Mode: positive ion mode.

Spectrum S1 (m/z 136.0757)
	91.0542/1.00 <C7H7+ loss of CH3NO>
	118.0651/0.98 <C8H8N+ loss of H2O>
	43.0182/0.17 <C2H3O+ loss of C6H7N>
	94.0653/0.14 <C6H8N+ loss of C2H2O>
	117.0574/0.09
	136.0749/0.06 <precursor>
	79.9425/0.02
	65.0387/0.02
	107.0585/0.01
	77.0380/0.01
Call: The ion is C8H10NO+. Class: Organooxygen compounds. Retention 3.3 min.

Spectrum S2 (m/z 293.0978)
	160.0603/1.00 <C6H10NO4+>
	132.0652/0.81 <C5H10NO3+>
	86.0601/0.12 <C4H8NO+>
	114.0549/0.11 <C5H8NO2+>
	88.0396/0.10 <C3H6NO2+>
	74.0605/0.07 <C3H8NO+>
	161.0305/0.07
	60.0447/0.05 <C2H6NO+>
	102.0545/0.03 <C4H8NO2+>
	161.0633/0.02
	133.0679/0.02
	56.0496/0.02 <C3H6N+>
	86.0962/0.01
	247.0895/0.01
Call: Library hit: EDTA; C10H16N2O8; [M+H]+; O=C(O)CN(CCN(CC(=O)O)CC(=O)O)CC(=O)O. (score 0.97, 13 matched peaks). Retention 3.3 min.

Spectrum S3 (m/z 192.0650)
	146.0593/1.00 <C9H8NO+ loss of CH2O2>
	104.0493/0.22 <C7H6N+ loss of C3H4O3>
	132.0439/0.19 <C8H6NO+ loss of C2H4O2>
	174.0551/0.17 <C10H8NO2+ loss of H2O>
	94.0646/0.17 <C6H8N+ loss of C4H2O3>
	71.0140/0.08
	133.0504/0.08
	99.0074/0.08 <C4H3O3+ loss of C6H7N>
	128.0499/0.07 <C9H6N+ loss of CH2O2 + H2O>
	91.0551/0.07 <C7H7+>
	118.0648/0.05 <C8H8N+ loss of C2H2O3>
	122.0616/0.04
	128.0156/0.04
	77.0401/0.04
Call: Likely formula C10H9NO3 ([M+H]+, ion C10H10NO3+). Retention 3.4 min.

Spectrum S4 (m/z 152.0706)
	110.0600/1.00 <C6H8NO+ loss of C2H2O>
	93.0335/0.19 <C6H5O+ loss of C2H5NO>
	65.0386/0.13 <C5H5+ loss of C3H5NO2>
	43.0183/0.11 <C2H3O+>
	92.0497/0.11 <C6H6N+ loss of C2H4O2>
	152.0703/0.07 <precursor>
	82.0646/0.05 <C5H8N+ loss of C3H2O2>
	111.0437/0.01
Call: C8H9NO2, seen as [M+H]+. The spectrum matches Acetaminophen, CC(=O)Nc1ccc(O)cc1 (MSI level 2). Ambiguous: 2-Acetamidophenol (CC(=O)Nc1ccccc1O) fits too. (Phenols). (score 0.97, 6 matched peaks). Retention 3.4 min.

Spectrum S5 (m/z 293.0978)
	132.0654/1.00 <C5H10NO3+>
	160.0603/0.88 <C6H10NO4+>
	88.0396/0.20 <C3H6NO2+>
	86.0603/0.12 <C4H8NO+>
	161.0681/0.09
	114.0551/0.07 <C5H8NO2+>
	44.0509/0.05
	60.0449/0.04 <C2H6NO+>
	74.0597/0.04 <C3H8NO+>
	133.0660/0.03
	247.0919/0.03 <C9H15N2O6+ loss of CH2O2>
	102.0550/0.03 <C4H8NO2+>
	188.0175/0.02
	182.0802/0.02
Call: [M+H]+ of EDTA (C10H16N2O8); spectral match. O=C(O)CN(CCN(CC(=O)O)CC(=O)O)CC(=O)O A positional isomer or stereoisomer could give the same spectrum. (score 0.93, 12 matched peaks). Retention 3.4 min.

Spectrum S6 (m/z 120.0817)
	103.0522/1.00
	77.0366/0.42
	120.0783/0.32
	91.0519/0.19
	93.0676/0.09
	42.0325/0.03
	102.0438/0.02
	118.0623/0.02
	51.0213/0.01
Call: Unassigned. Retention 3.5 min.

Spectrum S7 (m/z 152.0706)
	110.0600/1.00 <C6H8NO+ loss of C2H2O>
	93.0334/0.21 <C6H5O+ loss of C2H5NO>
	65.0387/0.12 <C5H5+ loss of C3H5NO2>
	43.0183/0.11 <C2H3O+>
	92.0491/0.07 <C6H6N+ loss of C2H4O2>
	152.0705/0.06 <precursor>
	82.0650/0.04 <C5H8N+ loss of C3H2O2>
	134.0602/0.02
	109.0524/0.01
Call: Putatively Acetaminophen (C8H9NO2, [M+H]+): CC(=O)Nc1ccc(O)cc1 Could also be 2-Acetamidophenol (CC(=O)Nc1ccccc1O). (Benzenoids / Phenols). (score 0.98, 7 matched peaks). Retention 3.9 min.

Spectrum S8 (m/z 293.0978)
	132.0656/1.00 <C5H10NO3+>
	160.0595/0.99 <C6H10NO4+>
	88.0390/0.18 <C3H6NO2+>
	74.0611/0.13
	86.0607/0.11 <C4H8NO+>
	104.0704/0.09 <C4H10NO2+>
	114.0556/0.09 <C5H8NO2+>
	42.0342/0.08
	102.0536/0.06
	70.0652/0.05
	60.0445/0.05 <C2H6NO+>
	184.9881/0.03
	203.8935/0.03
	247.1100/0.03
Call: [M+H]+, C10H16N2O8, C(=O)(O)CN(CCN(CC(=O)O)CC(=O)O)CC(=O)O, EDTA [level 2] Stereochemistry is not determined. Belongs to Carboxylic acids and derivatives. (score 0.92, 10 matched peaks). Retention 4.0 min.

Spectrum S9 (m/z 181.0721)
	138.0659/1.00 <C6H8N3O+ loss of HNCO>
	181.0715/0.55 <precursor>
	110.0708/0.26 <C5H8N3+ loss of C2HNO2>
	42.0344/0.17
	163.0613/0.12 <C7H7N4O+ loss of H2O>
	83.0609/0.11 <C4H7N2+ loss of C3H2N2O2>
	69.0443/0.10 <C3H5N2+>
	108.0555/0.08 <C5H6N3+ loss of C2H3NO2>
	137.0813/0.07 <C6H9N4+ loss of CO2>
	67.0296/0.06 <C3H3N2+>
	113.0347/0.06 <C4H5N2O2+ loss of C3H4N2>
	135.0656/0.05 <C6H7N4+ loss of CH2O2>
	122.0591/0.03
	81.0457/0.02
Call: Theobromine, C7H8N4O2, [M+H]+, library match (level 2). SMILES Cn1cnc2c1c(=O)[nH]c(=O)n2C. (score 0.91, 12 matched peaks). Retention 4.2 min.

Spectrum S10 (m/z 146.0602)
	118.0652/1.00 <C8H8N+ loss of CO>
	91.0545/0.42 <C7H7+ loss of C2HNO>
	117.0572/0.11 <C8H7N+•>
	146.0599/0.02 <precursor>
Call: The ion is C9H8NO+. Possibly formed in the source. Retention 4.3 min.

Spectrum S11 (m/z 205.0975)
	146.0597/1.00 <C9H8NO+ loss of C2H5NO>
	118.0649/0.36 <C8H8N+ loss of C3H5NO2>
	144.0803/0.24 <C10H10N+ loss of CH3NO2>
	188.0696/0.22 <C11H10NO2+ loss of NH3>
	132.0803/0.13 <C9H10N+ loss of C2H3NO2>
	159.0909/0.11 <C10H11N2+ tryptophan immonium>
	170.0591/0.07 <C11H8NO+ loss of H2O + NH3>
	142.0644/0.06 <C10H8N+ loss of CH5NO2>
	143.0725/0.05
	130.0647/0.04 <C9H8N+ indolylmethyl (quinolinium)>
	117.0685/0.03
	115.0540/0.03 <C9H7+ loss of C2H6N2O2>
	74.0238/0.02 <C2H4NO2+>
	91.0541/0.02 <C7H7+>
Call: Neutral formula C11H12N2O2 ([M+H]+); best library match Tryptophan, SMILES NC(Cc1c[nH]c2ccccc12)C(=O)O. Belongs to Organoheterocyclic compounds / Indoles and derivatives. Retention 4.3 min.

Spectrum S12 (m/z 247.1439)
	146.0597/1.00 <C9H8NO+>
	188.0700/0.89 <C11H10NO2+ loss of C3H9N>
	60.0811/0.59 <C3H10N+ protonated trimethylamine>
	144.0802/0.18 <C10H10N+>
	118.0650/0.16 <C8H8N+>
	170.0589/0.05 <C11H8NO+ loss of C3H11NO>
	142.0638/0.02
	143.0724/0.02
	91.0544/0.02
	189.0736/0.01
	86.0964/0.01
	117.0696/0.01
Call: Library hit: Hypaphorine; C14H18N2O2; [M+H]+; C[N+](C)(C)C(Cc1c[nH]c2ccccc12)C(=O)[O-]. (Organic acids and derivatives > Carboxylic acids and derivatives). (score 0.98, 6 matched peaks). Retention 4.5 min.

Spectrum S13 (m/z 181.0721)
	124.0505/1.00 <C5H6N3O+ loss of C2H3NO>
	181.0714/0.50 <precursor>
	96.0571/0.26
	95.0486/0.25
	137.0607/0.24
	138.0624/0.21
	132.9521/0.20
	71.9739/0.16
	43.0176/0.16 <C2H3O+>
	84.0791/0.16
	77.0108/0.15
	120.9738/0.13
	145.9452/0.10
	42.0337/0.08 <C2H4N+>
Call: Likely formula C7H8N4O2 ([M+H]+, ion C7H9N4O2+). Retention 4.8 min.
Chance of each structure for C7H8N4O2 [M+H]+: Theophylline, Cn1c(=O)c2[nH]cnc2n(C)c1=O, p=0.28; Paraxanthine, Cn1c(O)nc2ncn(C)c2c1=O, p=0.13; Cn1c2ncnc-2c(O)n(C)c1=O, p=0.10; not listed, p=0.49

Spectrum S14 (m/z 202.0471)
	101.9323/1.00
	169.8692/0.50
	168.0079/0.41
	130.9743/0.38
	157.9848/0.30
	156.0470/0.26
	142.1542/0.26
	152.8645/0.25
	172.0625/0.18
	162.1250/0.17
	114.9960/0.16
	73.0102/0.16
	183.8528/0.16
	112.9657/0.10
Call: Not annotated. Retention 5.0 min.

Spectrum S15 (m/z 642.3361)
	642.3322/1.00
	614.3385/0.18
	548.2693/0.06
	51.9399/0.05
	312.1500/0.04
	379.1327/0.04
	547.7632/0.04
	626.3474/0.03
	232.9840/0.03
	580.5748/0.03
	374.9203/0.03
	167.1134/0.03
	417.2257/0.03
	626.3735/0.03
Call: Unknown. Retention 5.3 min.

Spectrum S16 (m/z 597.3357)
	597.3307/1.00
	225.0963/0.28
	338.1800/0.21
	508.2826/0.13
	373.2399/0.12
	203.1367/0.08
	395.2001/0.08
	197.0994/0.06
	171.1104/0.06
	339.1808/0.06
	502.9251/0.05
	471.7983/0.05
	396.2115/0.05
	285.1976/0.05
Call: No annotation. Retention 5.3 min.

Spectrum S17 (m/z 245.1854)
	86.0965/1.00 <C5H12N+>
	162.9834/0.34
	171.8545/0.10
	204.0085/0.09
	69.0697/0.08 <C5H9+>
	118.0406/0.08
	170.8650/0.05
	44.0496/0.05 <C2H6N+>
	199.8604/0.04
	170.9873/0.04
	201.8853/0.04
	167.8568/0.03
	110.8798/0.03
	129.8785/0.03
Call: Likely formula C12H24N2O3 ([M+H]+, ion C12H25N2O3+). Retention 5.4 min.
Chance of each structure for C12H24N2O3 [M+H]+: Leucylleucine, CC(C)CC(N)C(=O)NC(CC(C)C)C(=O)O, p=0.11; H-Ile-Leu-OH, CCC(C)C(N)C(=O)NC(CC(C)C)C(=O)O, p=0.09; H-Leu-Ile-OH, CCC(C)C(NC(=O)C(N)CC(C)C)C(=O)O, p=0.08; 2-(2-aminohexanoylamino)-4-methylpentanoic acid, CCCCC(N)C(=O)NC(CC(C)C)C(=O)O, p=0.03; Isoleucylisoleucine, CCC(C)C(N)C(=O)NC(C(=O)O)C(C)CC, p=0.03; not listed, p=0.66

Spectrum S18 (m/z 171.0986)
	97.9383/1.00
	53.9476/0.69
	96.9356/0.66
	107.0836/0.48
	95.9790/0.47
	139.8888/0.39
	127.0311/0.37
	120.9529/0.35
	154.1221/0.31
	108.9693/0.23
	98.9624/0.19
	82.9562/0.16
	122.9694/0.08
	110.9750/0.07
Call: Unknown. Retention 5.7 min.

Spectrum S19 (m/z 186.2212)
	186.2211/1.00 <precursor>
	130.1587/0.50 <C8H20N+ loss of C4H8>
	57.0702/0.33 <C4H9+>
	74.0969/0.19 <C4H12N+>
	41.0391/0.15
	128.1433/0.03 <C8H18N+ loss of C4H10>
	86.0966/0.02 <C5H12N+>
	72.0808/0.01 <C4H10N+>
	44.0499/0.01
Call: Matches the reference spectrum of Tributylamine. Formula C12H27N, ion [M+H]+, structure C(CC)CN(CCCC)CCCC. Stereochemistry is not determined. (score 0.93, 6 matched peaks). Retention 6.5 min.

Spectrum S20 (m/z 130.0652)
	130.0650/1.00 <precursor>
	103.0542/0.35 <C8H7+ loss of HCN>
	77.0388/0.27 <C6H5+ loss of C3H3N>
	56.9424/0.11
	128.0491/0.06
	72.9370/0.02
	104.0495/0.02 <C7H6N+ loss of C2H2>
	100.9568/0.01
	60.9381/0.01
	102.0467/0.01
	55.9346/0.01
	101.0392/0.01
	51.0231/0.01
	71.9284/0.01
Call: The ion is C9H8N+. Retention 6.5 min.

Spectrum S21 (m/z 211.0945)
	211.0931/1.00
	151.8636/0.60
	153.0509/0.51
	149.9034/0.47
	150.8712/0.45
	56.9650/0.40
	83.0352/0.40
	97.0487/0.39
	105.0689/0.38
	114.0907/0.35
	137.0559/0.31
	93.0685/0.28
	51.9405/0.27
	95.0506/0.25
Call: Unassigned. Retention 6.6 min.

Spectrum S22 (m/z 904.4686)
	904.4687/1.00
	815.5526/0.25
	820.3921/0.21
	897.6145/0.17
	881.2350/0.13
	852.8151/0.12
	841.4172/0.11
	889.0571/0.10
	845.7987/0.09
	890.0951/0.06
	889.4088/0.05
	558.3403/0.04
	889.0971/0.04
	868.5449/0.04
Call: Unassigned. Retention 6.7 min.

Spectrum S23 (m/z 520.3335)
	89.0599/1.00 <C4H9O2+>
	133.0856/0.92 <C6H13O3+>
	45.0341/0.45
	177.1114/0.33 <C8H17O4+>
	503.3050/0.30 <C22H47O12+ loss of NH3>
	87.0442/0.07 <C4H7O2+>
	520.3309/0.06 <precursor>
	504.3082/0.04
	221.1358/0.04
	459.2798/0.04
	131.0699/0.04 <C6H11O3+>
	175.0948/0.03
	265.1629/0.03
	309.1889/0.03
Call: C22H46O12, [M+NH4]+: undecaethylene glycol or an isomer (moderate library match). OCCOCCOCCOCCOCCOCCOCCOCCOCCOCCOCCO. Belongs to Organic oxygen compounds / Organooxygen compounds. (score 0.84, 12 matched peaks). Retention 6.7 min.

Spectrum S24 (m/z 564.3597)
	89.0595/1.00 <C4H9O2+>
	133.0854/0.93 <C6H13O3+>
	177.1111/0.49 <C8H17O4+>
	547.3300/0.45 <C24H51O13+ loss of NH3>
	45.0339/0.34
	221.1363/0.15
	564.3597/0.14 <precursor>
	87.0441/0.14 <C4H7O2+>
	265.1635/0.11 <C12H25O6+>
	353.2131/0.06
	134.0873/0.06
	309.1894/0.05 <C14H29O7+>
	175.0979/0.05
	548.3359/0.05
Call: Tentative: dodecaethylene glycol (C24H50O13, [M+NH4]+), C(COCCOCCOCCOCCOCCOCCOCCOCCOCCOCCO)OCCO, or a close isomer. Belongs to Organic oxygen compounds > Organooxygen compounds. Retention 6.9 min.

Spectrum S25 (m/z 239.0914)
	193.0848/1.00 <C11H13O3+ loss of CH2O2>
	179.0692/0.90 <C10H11O3+ loss of C2H4O2>
	165.0538/0.14 <C9H9O3+ loss of C3H6O2>
	221.0788/0.10
	147.0787/0.09
	175.0738/0.08
	119.0484/0.06 <C8H7O+>
	91.0535/0.06 <C7H7+>
	105.0697/0.06 <C8H9+>
	239.0910/0.05 <precursor>
	133.0640/0.04 <C9H9O+>
	161.0586/0.04 <C10H9O2+ loss of C2H6O3>
	43.0184/0.04
	119.0857/0.03
Call: Likely formula C12H14O5 ([M+H]+, ion C12H15O5+). Retention 6.9 min.
Chance of each structure for C12H14O5 [M+H]+: 3-carboxy-4-methyl-5-propylene-2-furanpropanoic acid, CC=Cc1oc(CCC(=O)O)c(C(=O)O)c1C, p=0.39; 3,4-dimethyl-5-carboxyethyl-2-furanacrylic acid, Cc1c(C=CC(=O)O)oc(CCC(=O)O)c1C, p=0.05; not listed, p=0.56

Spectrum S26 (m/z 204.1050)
	58.9952/1.00 <C2H3S+>
	81.0696/0.64 <C6H9+>
	100.1119/0.54 <C6H14N+>
	55.0549/0.54 <C4H7+>
	143.8592/0.39
	76.0217/0.33 <C2H6NS+>
	86.9900/0.24 <C3H3OS+>
	91.0539/0.24 <C7H7+>
	88.0391/0.23 <C3H6NO2+>
	90.0373/0.20 <C3H8NS+>
	158.0988/0.20 <C8H16NS+ loss of CH2O2>
	51.9402/0.20
	70.0263/0.18
	82.9506/0.17
Call: The ion is C9H18NO2S+. Class: Carboxylic acids and derivatives. Retention 7.0 min.

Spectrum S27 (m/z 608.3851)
	133.0855/1.00 <C6H13O3+>
	89.0597/0.95 <C4H9O2+>
	591.3569/0.78
	177.1111/0.46 <C8H17O4+>
	45.0339/0.32
	608.3820/0.26 <precursor>
	221.1373/0.18 <C10H21O5+>
	592.3610/0.15
	87.0444/0.10 <C4H7O2+>
	309.1923/0.09
	131.0690/0.08
	353.2154/0.06
	175.0950/0.06
	113.0588/0.05
Call: Formula C26H54O14, ion [M+NH4]+. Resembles HO-PEG13-OH (OCCOCCOCCOCCOCCOCCOCCOCCOCCOCCOCCOCCOCCO) but not peak for peak; possibly an isomer. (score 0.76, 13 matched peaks). Retention 7.1 min.

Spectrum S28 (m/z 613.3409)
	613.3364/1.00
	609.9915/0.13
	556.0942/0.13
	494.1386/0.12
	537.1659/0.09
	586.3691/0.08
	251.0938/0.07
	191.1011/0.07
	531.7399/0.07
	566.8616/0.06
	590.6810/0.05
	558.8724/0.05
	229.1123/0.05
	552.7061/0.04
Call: No annotation. Retention 7.1 min.

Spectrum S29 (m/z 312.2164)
	85.0286/1.00 <C4H5O2+>
	123.1158/0.36 <C9H15+>
	225.0326/0.28
	312.2157/0.26 <precursor>
	60.0816/0.14 <C3H10N+>
	253.1421/0.11 <C14H21O4+ loss of C3H9N>
	67.0549/0.11 <C5H7+>
	123.0256/0.10
	43.0175/0.09 <C2H3O+>
	168.0545/0.07
	238.9288/0.07
	81.0684/0.07
	162.8766/0.07
	280.9898/0.06
Call: [M+H]+ of CAR 10:2, C17H29NO4 (rule-based lipid annotation). The chain is known only by its carbons and double bonds. Retention 7.3 min.

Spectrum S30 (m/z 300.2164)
	85.0285/1.00 <C4H5O2+>
	139.1119/0.18 <C9H15O+>
	111.1168/0.17 <C8H15+>
	69.0701/0.15 <C5H9+>
	255.1117/0.15
	241.1412/0.10
	300.2155/0.10 <precursor>
	60.0810/0.09 <C3H10N+>
	227.1192/0.04
	144.1004/0.03
	241.0953/0.03
	121.1016/0.02
	171.0630/0.02
	157.1198/0.02
Call: CAR 9:1, C16H29NO4, [M+H]+; acylcarnitine by its class-specific fragments. Retention 7.4 min.

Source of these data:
Species: Homo sapiens
Mass spectrometer: 6545 Q-TOF LC/MS
Project: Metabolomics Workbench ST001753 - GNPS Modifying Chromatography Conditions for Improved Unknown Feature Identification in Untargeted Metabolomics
Keywords: GNPS
